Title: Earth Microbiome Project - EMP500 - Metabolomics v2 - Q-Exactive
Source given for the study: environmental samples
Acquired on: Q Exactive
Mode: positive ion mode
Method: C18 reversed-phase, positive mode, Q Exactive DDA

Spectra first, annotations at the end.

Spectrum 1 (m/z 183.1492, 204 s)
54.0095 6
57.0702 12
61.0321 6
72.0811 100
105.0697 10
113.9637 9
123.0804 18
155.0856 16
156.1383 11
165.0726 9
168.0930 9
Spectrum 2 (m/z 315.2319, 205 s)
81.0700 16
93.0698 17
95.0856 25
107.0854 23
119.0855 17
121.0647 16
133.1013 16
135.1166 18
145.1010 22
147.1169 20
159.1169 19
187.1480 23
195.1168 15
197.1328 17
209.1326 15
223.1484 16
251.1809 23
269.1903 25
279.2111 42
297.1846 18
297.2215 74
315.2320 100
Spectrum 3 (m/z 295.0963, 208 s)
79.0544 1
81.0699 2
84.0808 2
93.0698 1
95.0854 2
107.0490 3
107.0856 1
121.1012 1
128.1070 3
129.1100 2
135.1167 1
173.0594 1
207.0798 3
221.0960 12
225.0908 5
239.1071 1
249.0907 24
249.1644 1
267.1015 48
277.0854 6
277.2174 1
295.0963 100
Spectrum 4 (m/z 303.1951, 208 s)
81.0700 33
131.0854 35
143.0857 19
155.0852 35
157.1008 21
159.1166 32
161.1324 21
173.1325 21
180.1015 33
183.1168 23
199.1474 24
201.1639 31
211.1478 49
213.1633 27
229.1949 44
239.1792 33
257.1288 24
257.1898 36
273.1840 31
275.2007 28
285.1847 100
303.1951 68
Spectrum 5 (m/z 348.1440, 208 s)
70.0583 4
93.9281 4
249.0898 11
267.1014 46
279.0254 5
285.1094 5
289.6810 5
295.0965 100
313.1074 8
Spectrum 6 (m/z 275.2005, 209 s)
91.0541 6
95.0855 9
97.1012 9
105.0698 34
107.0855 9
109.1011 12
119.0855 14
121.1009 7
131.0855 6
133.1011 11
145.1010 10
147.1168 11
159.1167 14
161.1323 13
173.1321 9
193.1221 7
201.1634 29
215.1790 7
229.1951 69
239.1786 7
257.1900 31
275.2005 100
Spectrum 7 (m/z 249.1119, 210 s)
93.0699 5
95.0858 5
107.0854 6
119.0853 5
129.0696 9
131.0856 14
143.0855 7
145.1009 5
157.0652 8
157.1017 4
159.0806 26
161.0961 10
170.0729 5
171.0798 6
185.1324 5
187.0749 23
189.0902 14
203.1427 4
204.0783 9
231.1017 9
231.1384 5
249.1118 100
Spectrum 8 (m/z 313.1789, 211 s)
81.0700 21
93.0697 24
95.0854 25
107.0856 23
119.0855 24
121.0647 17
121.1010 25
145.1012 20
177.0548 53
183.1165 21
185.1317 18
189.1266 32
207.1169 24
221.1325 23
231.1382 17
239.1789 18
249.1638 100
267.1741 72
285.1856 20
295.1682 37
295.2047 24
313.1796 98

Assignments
1 (183.1492): Ion formula C10H19N2O+; adduct and structure open.
Ranked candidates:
23% Valrocemide, CCCC(CCC)C(=O)NCC(N)=O as [M+H-H2O]+
6% N-(1-cyanobutyl)pentanamide, CCCCC(=O)NC(C#N)CCC as [M+H]+
71% not listed
Assigned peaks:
57.0702 C4H9+
72.0811 C4H10N+
105.0697 C8H9+ (loss of C2H10N2O)
123.0804 C8H11O+ (loss of C2H8N2)
156.1383 C9H18NO+ (loss of HCN)
2 (315.2319): Ion formula C21H31O2+; adduct and structure open. Class: Steroids and steroid derivatives.
Ranked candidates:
38% 5beta-dihydrodeoxycorticosterone, CC12CCC(=O)CC1CCC1C2CCC2(C)C(C(=O)CO)CCC12 as [M+H-H2O]+
21% 16-Dehydropregnenolone, CC(=O)C1=CCC2C3CC=C4CC(O)CCC4(C)C3CCC12C as [M+H]+
15% CC(O)C1CCC2C3=CC=C4CC(O)CC(O)C4(C)C3CCC21C as [M+H-H2O]+
26% not listed
Assigned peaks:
81.0700 C6H9+
93.0698 C7H9+
95.0856 C7H11+
107.0854 C8H11+
119.0855 C9H11+
121.0647 C8H9O+
133.1013 C10H13+
145.1010 C11H13+
147.1169 C11H15+
159.1169 C12H15+
187.1480 C14H19+
197.1328 C15H17+
269.1903 C19H25O+ (loss of C2H6O)
279.2111 C21H27+ (loss of 2 H2O)
297.2215 C21H29O+ (loss of H2O)
315.2320 precursor
3 (295.0963): Ion formula C18H15O4+; adduct and structure open.
Assigned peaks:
107.0490 C7H7O+
207.0798 C15H11O+ (loss of C3H4O3)
221.0960 C16H13O+ (loss of C2H2O3)
225.0908 C15H13O2+ (loss of C3H2O2)
249.0907 C17H13O2+ (loss of CH2O2)
267.1015 C17H15O3+ (loss of CO)
277.0854 C18H13O3+ (loss of H2O)
295.0963 precursor
4 (303.1951): Ion formula C19H27O3+; adduct and structure open.
Assigned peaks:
81.0700 C6H9+
131.0854 C10H11+
143.0857 C11H11+
155.0852 C12H11+
157.1008 C12H13+
159.1166 C12H15+
161.1324 C12H17+
173.1325 C13H17+
183.1168 C14H15+
199.1474 C15H19+
201.1639 C15H21+
211.1478 C16H19+ (loss of C3H8O3)
213.1633 C16H21+ (loss of C3H6O3)
229.1949 C17H25+ (loss of C2H2O3)
239.1792 C18H23+ (loss of CH2O2 + H2O)
257.1898 C18H25O+ (loss of CH2O2)
273.1840 C18H25O2+ (loss of CH2O)
275.2007 C18H27O2+ (loss of CO)
285.1847 C19H25O2+ (loss of H2O)
303.1951 precursor
5 (348.1440): Ion C18H22NO6+, likely [M+NH4]+ of C18H18O6; structure open.
Assigned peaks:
267.1014 C17H15O3+ (loss of CH7NO3)
295.0965 C18H15O4+ (loss of 2 H2O + NH3)
313.1074 C18H17O5+ (loss of H2O + NH3)
6 (275.2005): Ion formula C18H27O2+; adduct and structure open. May be an in-source fragment of 4.
Assigned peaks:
91.0541 C7H7+
95.0855 C7H11+
97.1012 C7H13+
105.0698 C8H9+
107.0855 C8H11+
109.1011 C8H13+
119.0855 C9H11+
131.0855 C10H11+
133.1011 C10H13+
145.1010 C11H13+
147.1168 C11H15+
159.1167 C12H15+
161.1323 C12H17+
173.1321 C13H17+
193.1221 C12H17O2+ (loss of C6H10)
201.1634 C15H21+ (loss of C3H6O2)
215.1790 C16H23+ (loss of C2H4O2)
229.1951 C17H25+ (loss of CH2O2)
239.1786 C18H23+ (loss of 2 H2O)
257.1900 C18H25O+ (loss of H2O)
275.2005 precursor
7 (249.1119): Ion formula C14H17O4+; adduct and structure open.
Assigned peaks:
93.0699 C7H9+
95.0858 C7H11+
107.0854 C8H11+
119.0853 C9H11+
129.0696 C10H9+
131.0856 C10H11+
143.0855 C11H11+
145.1009 C11H13+
157.0652 C11H9O+ (loss of C3H8O3)
157.1017 C12H13+ (loss of C2H4O4)
159.0806 C11H11O+ (loss of C3H6O3)
161.0961 C11H13O+ (loss of C3H4O3)
170.0729 C12H10O+•
171.0798 C12H11O+ (loss of C2H6O3)
187.0749 C12H11O2+ (loss of C2H6O2)
189.0902 C12H13O2+ (loss of C2H4O2)
204.0783 C12H12O3+•
231.1017 C14H15O3+ (loss of H2O)
249.1118 precursor
8 (313.1789): Ion formula C20H25O3+; adduct and structure open.
Assigned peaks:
81.0700 C6H9+
93.0697 C7H9+
95.0854 C7H11+
107.0856 C8H11+
119.0855 C9H11+
121.0647 C8H9O+
145.1012 C11H13+
177.0548 C10H9O3+
183.1165 C14H15+
185.1317 C14H17+
189.1266 C13H17O+
207.1169 C16H15+
221.1325 C17H17+ (loss of C3H8O3)
231.1382 C15H19O2+ (loss of C5H6O)
239.1789 C18H23+ (loss of C2H2O3)
249.1638 C19H21+ (loss of CH2O2 + H2O)
267.1741 C19H23O+ (loss of CH2O2)
285.1856 C19H25O2+ (loss of CO)
295.1682 C20H23O2+ (loss of H2O)
313.1796 precursor
